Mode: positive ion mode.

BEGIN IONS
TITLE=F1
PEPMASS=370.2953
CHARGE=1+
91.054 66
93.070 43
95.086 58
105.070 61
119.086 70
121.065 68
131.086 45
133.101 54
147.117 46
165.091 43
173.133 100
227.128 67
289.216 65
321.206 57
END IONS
Ion C21H40NO4+, likely [M+NH4]+ of C21H36O4; structure open. Observed at 10.7 min.
Fragment ions: 289.216 = C19H29O2+; 227.128 = C12H19O4+; 173.133 = C13H17+; 165.091 = C10H13O2+; 147.117 = C11H15+; 133.101 = C10H13+; 131.086 = C10H11+; 121.065 = C8H9O+; 119.086 = C9H11+; 105.070 = C8H9+; 95.086 = C7H11+; 93.070 = C7H9+; 91.054 = C7H7+

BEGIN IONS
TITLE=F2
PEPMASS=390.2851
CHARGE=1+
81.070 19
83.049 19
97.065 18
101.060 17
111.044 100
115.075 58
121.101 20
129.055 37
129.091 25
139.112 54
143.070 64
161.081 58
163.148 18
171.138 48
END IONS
Ion C20H40NO6+, likely [M+NH4]+ of C20H36O6; structure open. Observed at 10.7 min.
Fragment ions: 171.138 = C10H19O2+; 163.148 = C12H19+; 161.081 = C7H13O4+; 143.070 = C7H11O3+; 139.112 = C9H15O+; 129.091 = C7H13O2+; 129.055 = C6H9O3+; 121.101 = C9H13+; 115.075 = C6H11O2+; 111.044 = C6H7O2+; 101.060 = C5H9O2+; 97.065 = C6H9O+; 83.049 = C5H7O+; 81.070 = C6H9+

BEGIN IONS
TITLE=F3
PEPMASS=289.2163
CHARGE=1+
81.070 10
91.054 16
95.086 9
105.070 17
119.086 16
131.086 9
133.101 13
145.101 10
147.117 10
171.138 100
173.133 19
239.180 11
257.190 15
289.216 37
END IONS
The ion is C19H29O2+. Co-elutes with F1, which gives this ion as a fragment: possibly formed in the source. Observed at 10.7 min.
Fragment ions: 289.216 = C19H29O2+ (precursor); 257.190 = C18H25O+; 239.180 = C18H23+; 173.133 = C13H17+; 171.138 = C10H19O2+; 147.117 = C11H15+; 145.101 = C11H13+; 133.101 = C10H13+; 131.086 = C10H11+; 119.086 = C9H11+; 105.070 = C8H9+; 95.086 = C7H11+; 91.054 = C7H7+; 81.070 = C6H9+

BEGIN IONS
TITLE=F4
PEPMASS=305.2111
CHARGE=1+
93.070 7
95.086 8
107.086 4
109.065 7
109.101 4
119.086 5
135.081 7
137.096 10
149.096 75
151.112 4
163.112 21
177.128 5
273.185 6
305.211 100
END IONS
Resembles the [M+H-H2O]+ spectrum of FA 18:3;O (m/z 277.2162); the precursor differs by +CO. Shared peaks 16, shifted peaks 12. Ion formula C19H29O3+. The formula is firmer than the structure. Observed at 10.8 min.
Fragment ions: 305.211 = C19H29O3+ (precursor); 177.128 = C12H17O+; 163.112 = C11H15O+; 151.112 = C10H15O+; 149.096 = C10H13O+; 137.096 = C9H13O+; 135.081 = C9H11O+; 119.086 = C9H11+; 109.101 = C8H13+; 109.065 = C7H9O+; 107.086 = C8H11+; 95.086 = C7H11+; 93.070 = C7H9+

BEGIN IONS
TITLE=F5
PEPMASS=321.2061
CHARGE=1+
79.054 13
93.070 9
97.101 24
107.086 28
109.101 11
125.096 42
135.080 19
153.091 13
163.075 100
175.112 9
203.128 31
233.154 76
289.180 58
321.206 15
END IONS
The ion is C19H29O4+. Observed at 10.8 min.
Fragment ions: 321.206 = C19H29O4+ (precursor); 289.180 = C18H25O3+; 233.154 = C15H21O2+; 203.128 = C10H19O4+; 175.112 = C12H15O+; 163.075 = C10H11O2+; 153.091 = C9H13O2+; 135.080 = C9H11O+; 125.096 = C8H13O+; 109.101 = C8H13+; 107.086 = C8H11+; 97.101 = C7H13+; 93.070 = C7H9+; 79.054 = C6H7+

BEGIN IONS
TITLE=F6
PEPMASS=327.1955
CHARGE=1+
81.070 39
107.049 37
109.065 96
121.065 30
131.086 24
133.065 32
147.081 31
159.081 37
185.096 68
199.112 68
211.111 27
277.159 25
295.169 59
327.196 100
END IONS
The ion is C21H27O3+. Observed at 10.8 min.
Fragment ions: 327.196 = C21H27O3+ (precursor); 295.169 = C20H23O2+; 277.159 = C20H21O+; 211.111 = C15H15O+; 199.112 = C14H15O+; 185.096 = C13H13O+; 159.081 = C11H11O+; 147.081 = C10H11O+; 133.065 = C9H9O+; 131.086 = C10H11+; 121.065 = C8H9O+; 109.065 = C7H9O+; 107.049 = C7H7O+; 81.070 = C6H9+

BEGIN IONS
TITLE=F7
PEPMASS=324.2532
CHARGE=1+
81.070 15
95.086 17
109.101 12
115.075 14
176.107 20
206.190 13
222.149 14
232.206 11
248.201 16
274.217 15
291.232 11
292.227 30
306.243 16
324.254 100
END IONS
The ion is C19H34NO3+. Observed at 10.8 min.
Fragment ions: 324.254 = C19H34NO3+ (precursor); 306.243 = C19H32NO2+; 292.227 = C18H30NO2+; 274.217 = C18H28NO+; 248.201 = C16H26NO+; 232.206 = C16H26N+; 222.149 = C13H20NO2+; 206.190 = C14H24N+; 176.107 = C11H14NO+; 115.075 = C6H11O2+; 109.101 = C8H13+; 95.086 = C7H11+; 81.070 = C6H9+

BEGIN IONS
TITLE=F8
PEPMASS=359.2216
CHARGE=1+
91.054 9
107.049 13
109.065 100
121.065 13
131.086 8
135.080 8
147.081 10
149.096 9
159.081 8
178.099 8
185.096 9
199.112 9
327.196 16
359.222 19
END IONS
The ion is C22H31O4+. Observed at 10.8 min.
Fragment ions: 359.222 = C22H31O4+ (precursor); 327.196 = C21H27O3+; 199.112 = C14H15O+; 185.096 = C13H13O+; 159.081 = C11H11O+; 149.096 = C10H13O+; 147.081 = C10H11O+; 135.080 = C9H11O+; 131.086 = C10H11+; 121.065 = C8H9O+; 109.065 = C7H9O+; 107.049 = C7H7O+; 91.054 = C7H7+

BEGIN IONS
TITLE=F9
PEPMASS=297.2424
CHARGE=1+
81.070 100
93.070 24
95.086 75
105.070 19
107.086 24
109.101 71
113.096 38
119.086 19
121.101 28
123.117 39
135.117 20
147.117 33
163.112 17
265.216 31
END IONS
The ion is C18H33O3+. Observed at 10.8 min.
Fragment ions: 265.216 = C17H29O2+; 163.112 = C11H15O+; 147.117 = C11H15+; 135.117 = C10H15+; 123.117 = C9H15+; 121.101 = C9H13+; 119.086 = C9H11+; 113.096 = C7H13O+; 109.101 = C8H13+; 107.086 = C8H11+; 105.070 = C8H9+; 95.086 = C7H11+; 93.070 = C7H9+; 81.070 = C6H9+

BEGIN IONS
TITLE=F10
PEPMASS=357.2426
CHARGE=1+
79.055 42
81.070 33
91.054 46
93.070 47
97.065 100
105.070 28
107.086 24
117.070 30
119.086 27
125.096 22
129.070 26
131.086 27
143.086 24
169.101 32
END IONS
The ion is C23H33O3+. Observed at 10.8 min.
Fragment ions: 169.101 = C13H13+; 143.086 = C11H11+; 131.086 = C10H11+; 129.070 = C10H9+; 125.096 = C8H13O+; 119.086 = C9H11+; 117.070 = C9H9+; 107.086 = C8H11+; 105.070 = C8H9+; 97.065 = C6H9O+; 93.070 = C7H9+; 91.054 = C7H7+; 81.070 = C6H9+; 79.055 = C6H7+

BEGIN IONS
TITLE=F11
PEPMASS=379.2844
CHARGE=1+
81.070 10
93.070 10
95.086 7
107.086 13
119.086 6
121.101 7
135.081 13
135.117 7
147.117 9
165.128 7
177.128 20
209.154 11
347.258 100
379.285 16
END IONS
The ion is C23H39O4+. Observed at 10.8 min.
Fragment ions: 379.285 = C23H39O4+ (precursor); 347.258 = C22H35O3+; 209.154 = C13H21O2+; 177.128 = C12H17O+; 165.128 = C11H17O+; 147.117 = C11H15+; 135.117 = C10H15+; 135.081 = C9H11O+; 121.101 = C9H13+; 119.086 = C9H11+; 107.086 = C8H11+; 95.086 = C7H11+; 93.070 = C7H9+; 81.070 = C6H9+

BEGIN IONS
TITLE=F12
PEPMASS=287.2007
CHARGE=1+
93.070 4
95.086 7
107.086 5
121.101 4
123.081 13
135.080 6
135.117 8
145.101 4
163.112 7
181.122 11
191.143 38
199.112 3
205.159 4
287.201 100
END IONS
The ion is C19H27O2+. Observed at 10.8 min.
Fragment ions: 287.201 = C19H27O2+ (precursor); 205.159 = C14H21O+; 199.112 = C14H15O+; 191.143 = C13H19O+; 181.122 = C11H17O2+; 163.112 = C11H15O+; 145.101 = C11H13+; 135.117 = C10H15+; 135.080 = C9H11O+; 123.081 = C8H11O+; 121.101 = C9H13+; 107.086 = C8H11+; 95.086 = C7H11+; 93.070 = C7H9+

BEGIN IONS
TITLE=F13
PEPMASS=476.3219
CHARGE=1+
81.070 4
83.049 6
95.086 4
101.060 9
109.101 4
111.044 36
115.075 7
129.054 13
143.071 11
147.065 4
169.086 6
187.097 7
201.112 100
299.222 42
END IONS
Ion C24H46NO8+, likely [M+NH4]+ of C24H42O8; structure open. Observed at 10.8 min.
Fragment ions: 299.222 = C17H31O4+; 201.112 = C10H17O4+; 187.097 = C9H15O4+; 169.086 = C9H13O3+; 143.071 = C7H11O3+; 129.054 = C6H9O3+; 115.075 = C6H11O2+; 111.044 = C6H7O2+; 101.060 = C5H9O2+; 95.086 = C7H11+; 83.049 = C5H7O+; 81.070 = C6H9+

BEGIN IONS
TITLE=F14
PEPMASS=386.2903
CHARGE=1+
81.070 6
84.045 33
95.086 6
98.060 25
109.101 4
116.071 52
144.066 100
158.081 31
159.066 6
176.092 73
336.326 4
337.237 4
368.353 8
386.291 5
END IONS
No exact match. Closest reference: aminoadipic-acid-C14:0, CCCCCCCCCCCCCC(=O)NC(CCCC(=O)O)C(=O)O ([M+H]+ 372.2744), shifted by +14.0157 (+CH2). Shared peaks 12, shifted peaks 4. Likely C21H39NO5, observed as [M+H]+. Suggests one more CH2 (methylated form or homolog). Observed at 10.9 min.
Fragment ions: 386.291 = C21H40NO5+ (precursor); 176.092 = C7H14NO4+; 159.066 = C7H11O4+; 158.081 = C7H12NO3+; 144.066 = C6H10NO3+; 116.071 = C5H10NO2+; 109.101 = C8H13+; 98.060 = C5H8NO+; 95.086 = C7H11+; 84.045 = C4H6NO+; 81.070 = C6H9+

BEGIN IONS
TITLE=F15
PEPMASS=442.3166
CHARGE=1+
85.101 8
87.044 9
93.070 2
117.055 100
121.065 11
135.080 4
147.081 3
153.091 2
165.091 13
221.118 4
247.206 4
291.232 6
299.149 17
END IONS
The ion is C24H44NO6+. Likely class: Phenol ethers. Observed at 10.9 min.
Fragment ions: 299.149 = C15H23O6+; 291.232 = C19H31O2+; 221.118 = C13H17O3+; 165.091 = C10H13O2+; 121.065 = C8H9O+; 117.055 = C5H9O3+; 87.044 = C4H7O2+; 85.101 = C6H13+

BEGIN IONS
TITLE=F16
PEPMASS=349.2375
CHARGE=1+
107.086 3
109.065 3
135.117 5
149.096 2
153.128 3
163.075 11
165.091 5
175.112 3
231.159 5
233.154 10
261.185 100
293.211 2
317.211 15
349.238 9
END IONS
The ion is C21H33O4+. Observed at 10.9 min.
Fragment ions: 349.238 = C21H33O4+ (precursor); 317.211 = C20H29O3+; 261.185 = C17H25O2+; 233.154 = C15H21O2+; 231.159 = C12H23O4+; 165.091 = C10H13O2+; 163.075 = C10H11O2+; 135.117 = C10H15+

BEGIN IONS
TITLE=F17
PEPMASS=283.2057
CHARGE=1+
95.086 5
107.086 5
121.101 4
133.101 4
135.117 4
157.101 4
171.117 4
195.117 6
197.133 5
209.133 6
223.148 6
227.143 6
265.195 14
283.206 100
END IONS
The ion is C20H27O+. Observed at 10.9 min.
Fragment ions: 283.206 = C20H27O+ (precursor); 265.195 = C20H25+; 227.143 = C16H19O+; 223.148 = C17H19+; 209.133 = C16H17+; 197.133 = C15H17+; 195.117 = C15H15+; 171.117 = C13H15+; 157.101 = C12H13+; 135.117 = C10H15+; 133.101 = C10H13+; 121.101 = C9H13+; 107.086 = C8H11+; 95.086 = C7H11+

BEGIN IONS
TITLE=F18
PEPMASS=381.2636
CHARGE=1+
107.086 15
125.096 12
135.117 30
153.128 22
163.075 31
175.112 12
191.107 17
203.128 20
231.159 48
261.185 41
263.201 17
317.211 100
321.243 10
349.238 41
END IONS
The ion is C22H37O5+. Observed at 10.9 min.
Fragment ions: 349.238 = C21H33O4+; 321.243 = C20H33O3+; 317.211 = C20H29O3+; 263.201 = C17H27O2+; 261.185 = C17H25O2+; 231.159 = C12H23O4+; 203.128 = C10H19O4+; 191.107 = C12H15O2+; 175.112 = C12H15O+; 163.075 = C10H11O2+; 153.128 = C10H17O+; 135.117 = C10H15+; 125.096 = C8H13O+; 107.086 = C8H11+

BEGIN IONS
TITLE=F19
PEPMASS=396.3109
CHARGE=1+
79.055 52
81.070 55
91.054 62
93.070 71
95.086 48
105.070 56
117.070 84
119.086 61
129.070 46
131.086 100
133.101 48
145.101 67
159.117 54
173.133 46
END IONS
The ion is C23H42NO4+. Observed at 10.9 min.
Fragment ions: 173.133 = C13H17+; 159.117 = C12H15+; 145.101 = C11H13+; 133.101 = C10H13+; 131.086 = C10H11+; 129.070 = C10H9+; 119.086 = C9H11+; 117.070 = C9H9+; 105.070 = C8H9+; 95.086 = C7H11+; 93.070 = C7H9+; 91.054 = C7H7+; 81.070 = C6H9+; 79.055 = C6H7+

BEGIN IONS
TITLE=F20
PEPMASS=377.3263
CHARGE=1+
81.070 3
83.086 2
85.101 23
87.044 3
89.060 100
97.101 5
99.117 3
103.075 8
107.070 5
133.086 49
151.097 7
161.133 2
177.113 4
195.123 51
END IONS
Ion C21H45O5+, likely [M+H]+ of C21H44O5; structure open. Observed at 11.0 min.
Fragment ions: 195.123 = C8H19O5+; 151.097 = C6H15O4+; 107.070 = C4H11O3+; 103.075 = C5H11O2+; 97.101 = C7H13+; 85.101 = C6H13+
Candidates for C21H44O5 [M+H]+, with the chance of each: 2-[2-[2-(2-tridecoxyethoxy)ethoxy]ethoxy]ethanol, CCCCCCCCCCCCCOCCOCCOCCOCCO (43%); 2-[2-[2-[2-(11-methyldodecoxy)ethoxy]ethoxy]ethoxy]ethanol, CC(C)CCCCCCCCCCOCCOCCOCCOCCO (5%); none of these (52%)

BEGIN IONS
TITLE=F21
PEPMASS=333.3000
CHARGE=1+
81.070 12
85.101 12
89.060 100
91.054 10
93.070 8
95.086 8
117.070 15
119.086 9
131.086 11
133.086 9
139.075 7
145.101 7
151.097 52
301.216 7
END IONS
Ion C19H41O4+, likely [M+H]+ of C19H40O4; structure open. Observed at 11.0 min.
Fragment ions: 151.097 = C6H15O4+; 119.086 = C9H11+; 95.086 = C7H11+; 93.070 = C7H9+; 91.054 = C7H7+; 85.101 = C6H13+; 81.070 = C6H9+
Candidates for C19H40O4 [M+H]+, with the chance of each: 2-[2-(2-tridecoxyethoxy)ethoxy]ethanol, CCCCCCCCCCCCCOCCOCCOCCO (51%); none of these (49%)

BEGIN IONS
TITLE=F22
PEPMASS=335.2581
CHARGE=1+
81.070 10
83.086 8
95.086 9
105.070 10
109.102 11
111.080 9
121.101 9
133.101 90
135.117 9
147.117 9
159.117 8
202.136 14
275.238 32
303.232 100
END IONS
Ion C21H35O3+, likely [M+H]+ of C21H34O3; structure open. Observed at 11.0 min.
Fragment ions: 303.232 = C20H31O2+; 275.238 = C19H31O+; 202.136 = C14H18O+•; 159.117 = C12H15+; 147.117 = C11H15+; 135.117 = C10H15+; 133.101 = C10H13+; 121.101 = C9H13+; 111.080 = C7H11O+; 109.102 = C8H13+; 105.070 = C8H9+; 95.086 = C7H11+; 83.086 = C6H11+; 81.070 = C6H9+

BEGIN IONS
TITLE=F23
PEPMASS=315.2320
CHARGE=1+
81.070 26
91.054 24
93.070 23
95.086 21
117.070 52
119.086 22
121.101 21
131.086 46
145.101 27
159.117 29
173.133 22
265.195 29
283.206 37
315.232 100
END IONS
The ion is C21H31O2+. Observed at 11.0 min.
Fragment ions: 315.232 = C21H31O2+ (precursor); 283.206 = C20H27O+; 265.195 = C20H25+; 173.133 = C13H17+; 159.117 = C12H15+; 145.101 = C11H13+; 131.086 = C10H11+; 121.101 = C9H13+; 119.086 = C9H11+; 117.070 = C9H9+; 95.086 = C7H11+; 93.070 = C7H9+; 91.054 = C7H7+; 81.070 = C6H9+

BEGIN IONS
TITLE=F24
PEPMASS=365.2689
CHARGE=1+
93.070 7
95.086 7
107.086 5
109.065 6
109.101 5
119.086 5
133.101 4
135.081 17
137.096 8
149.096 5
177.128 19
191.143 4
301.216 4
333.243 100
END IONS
The ion is C22H37O4+. Observed at 11.0 min.
Fragment ions: 333.243 = C21H33O3+; 301.216 = C20H29O2+; 177.128 = C12H17O+; 149.096 = C10H13O+; 137.096 = C9H13O+; 135.081 = C9H11O+; 133.101 = C10H13+; 119.086 = C9H11+; 109.101 = C8H13+; 109.065 = C7H9O+; 107.086 = C8H11+; 95.086 = C7H11+; 93.070 = C7H9+

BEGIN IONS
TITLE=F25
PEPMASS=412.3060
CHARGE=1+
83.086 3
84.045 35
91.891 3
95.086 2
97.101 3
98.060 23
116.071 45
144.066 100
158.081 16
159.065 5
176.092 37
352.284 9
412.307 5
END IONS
The ion is C23H42NO5+. Observed at 11.1 min.
Fragment ions: 412.307 = C23H42NO5+ (precursor); 176.092 = C7H14NO4+; 159.065 = C7H11O4+; 158.081 = C7H12NO3+; 144.066 = C6H10NO3+; 116.071 = C5H10NO2+; 98.060 = C5H8NO+; 84.045 = C4H6NO+

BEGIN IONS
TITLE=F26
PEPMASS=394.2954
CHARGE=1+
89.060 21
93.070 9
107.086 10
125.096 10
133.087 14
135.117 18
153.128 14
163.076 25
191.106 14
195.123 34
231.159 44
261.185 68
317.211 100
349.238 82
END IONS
The ion is C23H40NO4+. Observed at 11.1 min.
Fragment ions: 349.238 = C21H33O4+; 317.211 = C20H29O3+; 261.185 = C17H25O2+; 231.159 = C12H23O4+; 191.106 = C12H15O2+; 163.076 = C10H11O2+; 153.128 = C10H17O+; 135.117 = C10H15+; 125.096 = C8H13O+; 107.086 = C8H11+; 93.070 = C7H9+

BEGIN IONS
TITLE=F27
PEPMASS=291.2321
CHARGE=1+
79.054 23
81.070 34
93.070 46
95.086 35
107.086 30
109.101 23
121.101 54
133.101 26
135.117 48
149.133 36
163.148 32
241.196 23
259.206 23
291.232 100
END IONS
The ion is C19H31O2+. Observed at 11.1 min.
Fragment ions: 291.232 = C19H31O2+ (precursor); 259.206 = C18H27O+; 241.196 = C18H25+; 163.148 = C12H19+; 149.133 = C11H17+; 135.117 = C10H15+; 133.101 = C10H13+; 121.101 = C9H13+; 109.101 = C8H13+; 107.086 = C8H11+; 95.086 = C7H11+; 93.070 = C7H9+; 81.070 = C6H9+; 79.054 = C6H7+

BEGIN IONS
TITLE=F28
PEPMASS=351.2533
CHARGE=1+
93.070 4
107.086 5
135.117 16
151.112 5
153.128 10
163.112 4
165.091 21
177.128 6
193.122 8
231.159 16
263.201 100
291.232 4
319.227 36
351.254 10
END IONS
Ion C21H35O4+, likely [M+H]+ of C21H34O4; structure open. Observed at 11.1 min.
Fragment ions: 351.254 = C21H35O4+ (precursor); 319.227 = C20H31O3+; 291.232 = C19H31O2+; 263.201 = C17H27O2+; 231.159 = C12H23O4+; 193.122 = C12H17O2+; 177.128 = C12H17O+; 165.091 = C10H13O2+; 163.112 = C11H15O+; 153.128 = C10H17O+; 151.112 = C10H15O+; 135.117 = C10H15+; 107.086 = C8H11+

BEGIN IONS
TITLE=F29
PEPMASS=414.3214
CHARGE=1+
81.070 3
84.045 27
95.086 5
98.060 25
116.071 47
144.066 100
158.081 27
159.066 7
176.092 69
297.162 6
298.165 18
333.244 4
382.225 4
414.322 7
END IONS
Ion C23H44NO5+, likely [M+H]+ of C23H43NO5; structure open. Likely class: Carboxylic acids and derivatives. Observed at 11.2 min.
Fragment ions: 414.322 = C23H44NO5+ (precursor); 176.092 = C7H14NO4+; 159.066 = C7H11O4+; 158.081 = C7H12NO3+; 144.066 = C6H10NO3+; 116.071 = C5H10NO2+; 98.060 = C5H8NO+; 95.086 = C7H11+; 84.045 = C4H6NO+
Candidates for C23H43NO5 [M+H]+, with the chance of each: dimethyl 2-(hexadecanoylamino)pentanedioate, CCCCCCCCCCCCCCCC(=O)NC(CCC(=O)OC)C(=O)OC (30%); none of these (70%)

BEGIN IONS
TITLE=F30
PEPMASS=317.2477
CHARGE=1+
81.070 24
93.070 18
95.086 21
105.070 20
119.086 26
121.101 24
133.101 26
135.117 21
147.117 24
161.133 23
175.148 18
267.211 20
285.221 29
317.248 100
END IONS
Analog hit: FA 20:5 ethyl ester | [M+H]+ | delta -14.0157 | -CH2. 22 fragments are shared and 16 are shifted. That gives C21H32O2 ([M+H]+). Suggests one CH2 fewer (demethylated form or lower homolog). Treat the relationship as a lead only. Observed at 11.2 min.
Fragment ions: 317.248 = C21H33O2+ (precursor); 285.221 = C20H29O+; 267.211 = C20H27+; 175.148 = C13H19+; 161.133 = C12H17+; 147.117 = C11H15+; 135.117 = C10H15+; 133.101 = C10H13+; 121.101 = C9H13+; 119.086 = C9H11+; 105.070 = C8H9+; 95.086 = C7H11+; 93.070 = C7H9+; 81.070 = C6H9+

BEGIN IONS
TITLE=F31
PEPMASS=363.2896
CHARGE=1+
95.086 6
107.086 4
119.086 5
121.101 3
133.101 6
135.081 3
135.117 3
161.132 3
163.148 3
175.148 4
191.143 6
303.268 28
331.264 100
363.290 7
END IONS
The ion is C23H39O3+. Observed at 11.2 min.
Fragment ions: 363.290 = C23H39O3+ (precursor); 331.264 = C22H35O2+; 303.268 = C21H35O+; 191.143 = C13H19O+; 133.101 = C10H13+; 119.086 = C9H11+; 107.086 = C8H11+; 95.086 = C7H11+

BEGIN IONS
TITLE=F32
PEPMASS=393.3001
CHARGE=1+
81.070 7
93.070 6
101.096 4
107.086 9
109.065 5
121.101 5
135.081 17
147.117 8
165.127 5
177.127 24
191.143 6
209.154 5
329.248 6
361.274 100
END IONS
The ion is C24H41O4+. Observed at 11.3 min.
Fragment ions: 361.274 = C23H37O3+; 329.248 = C22H33O2+; 209.154 = C13H21O2+; 191.143 = C13H19O+; 177.127 = C12H17O+; 165.127 = C11H17O+; 147.117 = C11H15+; 135.081 = C9H11O+; 121.101 = C9H13+; 109.065 = C7H9O+; 107.086 = C8H11+; 101.096 = C6H13O+; 93.070 = C7H9+; 81.070 = C6H9+

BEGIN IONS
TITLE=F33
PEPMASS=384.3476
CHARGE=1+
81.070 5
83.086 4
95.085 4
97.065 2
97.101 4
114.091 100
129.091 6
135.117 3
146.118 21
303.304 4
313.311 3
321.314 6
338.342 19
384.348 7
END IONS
Ion C23H46NO3+, likely [M+H]+ of C23H45NO3; structure open. Observed at 11.4 min.
Fragment ions: 384.348 = C23H46NO3+ (precursor); 338.342 = C22H44NO+; 303.304 = C22H39+; 146.118 = C7H16NO2+; 129.091 = C7H13O2+; 114.091 = C6H12NO+; 97.101 = C7H13+; 95.085 = C7H11+; 83.086 = C6H11+; 81.070 = C6H9+

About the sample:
Source given for the study: Ocean Environmental Samples
Acquired on: Q Exactive
Sample metadata: method: Q Exactive
Dataset: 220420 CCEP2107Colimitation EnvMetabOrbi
